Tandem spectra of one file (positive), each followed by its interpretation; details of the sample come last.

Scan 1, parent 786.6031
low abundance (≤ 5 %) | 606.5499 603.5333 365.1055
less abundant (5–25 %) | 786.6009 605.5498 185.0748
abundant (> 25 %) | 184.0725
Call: Fragments are those of a phosphatidylcholine. Mass fits PC 36:2, C44H84NO8P, as [M+H]+. Elutes at 422 s.
Annotated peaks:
184.0725: C5H15NO4P+
605.5498: C39H73O4+
786.6009: C44H85NO8P+ (precursor)

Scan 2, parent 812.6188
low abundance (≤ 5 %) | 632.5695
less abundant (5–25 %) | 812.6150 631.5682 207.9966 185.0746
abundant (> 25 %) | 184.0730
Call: [M+H]+ of PC 38:3, C46H86NO8P (rule-based lipid annotation). Elutes at 587 s.
Annotated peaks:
184.0730: C5H15NO4P+
631.5682: C41H75O4+
812.6150: C46H87NO8P+ (precursor)

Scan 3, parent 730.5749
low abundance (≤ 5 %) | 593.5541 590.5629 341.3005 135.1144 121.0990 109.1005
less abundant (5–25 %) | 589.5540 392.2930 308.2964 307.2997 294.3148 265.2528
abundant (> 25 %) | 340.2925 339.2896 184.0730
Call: Composition C41H81NO7P+; not identified further. Elutes at 590 s.
Annotated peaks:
184.0730: C5H15NO4P+
265.2528: C18H33O+
294.3148: C20H40N+
307.2997: C21H39O+
308.2964: C20H38NO+
339.2896: C21H39O3+
589.5540: C39H73O3+
593.5541: C38H73O4+

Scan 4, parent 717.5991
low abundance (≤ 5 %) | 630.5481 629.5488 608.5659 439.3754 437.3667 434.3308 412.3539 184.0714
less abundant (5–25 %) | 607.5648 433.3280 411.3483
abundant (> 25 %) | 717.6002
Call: Ion C43H82NaO6+, likely [M+Na]+ of C43H82O6; structure open. Class: Glycerolipids. Elutes at 630 s.
Annotated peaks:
433.3280: C25H46NaO4+
439.3754: C25H52NaO4+
717.6002: C43H82NaO6+ (precursor)

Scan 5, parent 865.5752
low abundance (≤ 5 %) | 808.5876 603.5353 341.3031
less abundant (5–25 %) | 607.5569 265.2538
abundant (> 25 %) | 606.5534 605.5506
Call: Ion C45H86O13P+, likely [M+H]+ of C45H85O13P; structure open. Elutes at 527 s.
Annotated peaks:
265.2538: C18H33O+
603.5353: C39H71O4+
605.5506: C39H73O4+

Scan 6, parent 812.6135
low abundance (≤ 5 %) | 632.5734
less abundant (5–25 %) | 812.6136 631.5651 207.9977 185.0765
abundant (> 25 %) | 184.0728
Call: Ion C46H87NO8P+, likely [M+H]+ of C46H86NO8P; structure open. Class: Glycerophospholipids. Elutes at 554 s.
Annotated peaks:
184.0728: C5H15NO4P+
631.5651: C41H75O4+
812.6136: C46H87NO8P+ (precursor)

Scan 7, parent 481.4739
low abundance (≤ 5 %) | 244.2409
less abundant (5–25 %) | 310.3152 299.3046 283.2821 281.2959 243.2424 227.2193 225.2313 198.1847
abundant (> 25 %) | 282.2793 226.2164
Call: Ion C30H61N2O2+, likely [M+H]+ of C30H60N2O2; structure open. Elutes at 632 s.
Annotated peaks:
198.1847: C12H24NO+
226.2164: C14H28NO+
243.2424: C14H31N2O+
281.2959: C18H37N2+
282.2793: C18H36NO+
299.3046: C18H39N2O+
Chance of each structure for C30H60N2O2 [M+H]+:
CCCCCCCCCCCCCCCC(=O)NCCNC(=O)CCCCCCCCCCC (in silico): 0.18
none of these: 0.82

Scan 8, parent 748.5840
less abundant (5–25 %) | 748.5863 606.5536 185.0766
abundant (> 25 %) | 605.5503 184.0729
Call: Level 3: PC 33:0 | C41H82NO8P | [M+H]+. Elutes at 519 s.
Annotated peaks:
184.0729: C5H15NO4P+
605.5503: C39H73O4+
748.5863: C41H83NO8P+ (precursor)

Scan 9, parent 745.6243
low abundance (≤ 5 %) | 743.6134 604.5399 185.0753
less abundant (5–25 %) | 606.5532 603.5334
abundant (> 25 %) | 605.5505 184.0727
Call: sphingomyelin; SM 37:1;O2; C42H85N2O6P; [M+H]+. Elutes at 516 s.
Annotated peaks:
184.0727: C5H15NO4P+

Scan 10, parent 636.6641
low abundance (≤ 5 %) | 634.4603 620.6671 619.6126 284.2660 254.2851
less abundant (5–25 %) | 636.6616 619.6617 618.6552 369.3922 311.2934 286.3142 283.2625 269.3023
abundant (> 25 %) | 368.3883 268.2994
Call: Composition C42H86NO2+; not identified further. Elutes at 638 s.
Annotated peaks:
268.2994: C18H38N+
283.2625: C18H35O2+
311.2934: C20H39O2+
368.3883: C24H50NO+
618.6552: C42H84NO+ loss of H2O
636.6616: C42H86NO2+ (precursor)

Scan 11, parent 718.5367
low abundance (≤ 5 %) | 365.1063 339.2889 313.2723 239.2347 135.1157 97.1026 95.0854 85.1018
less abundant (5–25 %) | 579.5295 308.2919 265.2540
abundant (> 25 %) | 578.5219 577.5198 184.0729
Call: Composition C39H77NO8P+; not identified further. Class: Glycerophospholipids. Elutes at 503 s.
Annotated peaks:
95.0854: C7H11+
184.0729: C5H15NO4P+
265.2540: C18H33O+
313.2723: C19H37O3+
577.5198: C37H69O4+

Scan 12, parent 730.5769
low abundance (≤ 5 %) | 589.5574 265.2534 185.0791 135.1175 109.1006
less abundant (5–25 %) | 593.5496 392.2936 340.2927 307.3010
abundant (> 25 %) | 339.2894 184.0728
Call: Composition C41H81NO7P+; not identified further. Class: Glycerophospholipids. Elutes at 560 s.
Annotated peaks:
184.0728: C5H15NO4P+
307.3010: C21H39O+
339.2894: C21H39O3+
589.5574: C39H73O3+
593.5496: C38H73O4+

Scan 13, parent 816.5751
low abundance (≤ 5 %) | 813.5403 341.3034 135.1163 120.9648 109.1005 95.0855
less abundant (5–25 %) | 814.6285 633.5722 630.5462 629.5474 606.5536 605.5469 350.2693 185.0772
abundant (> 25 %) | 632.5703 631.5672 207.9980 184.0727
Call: PS 38:2, C44H82NO10P, [M+H]+; phosphatidylserine by its class-specific fragments. Sum composition; the individual chains are not resolved. Elutes at 531 s.
Annotated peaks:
350.2693: C21H36NO3+
630.5462: C40H72NO4+
631.5672: C41H75O4+

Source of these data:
MS platform: maXis
Method: C18 UHPLC, positive mode, maXis Impact
Run type: blank
Data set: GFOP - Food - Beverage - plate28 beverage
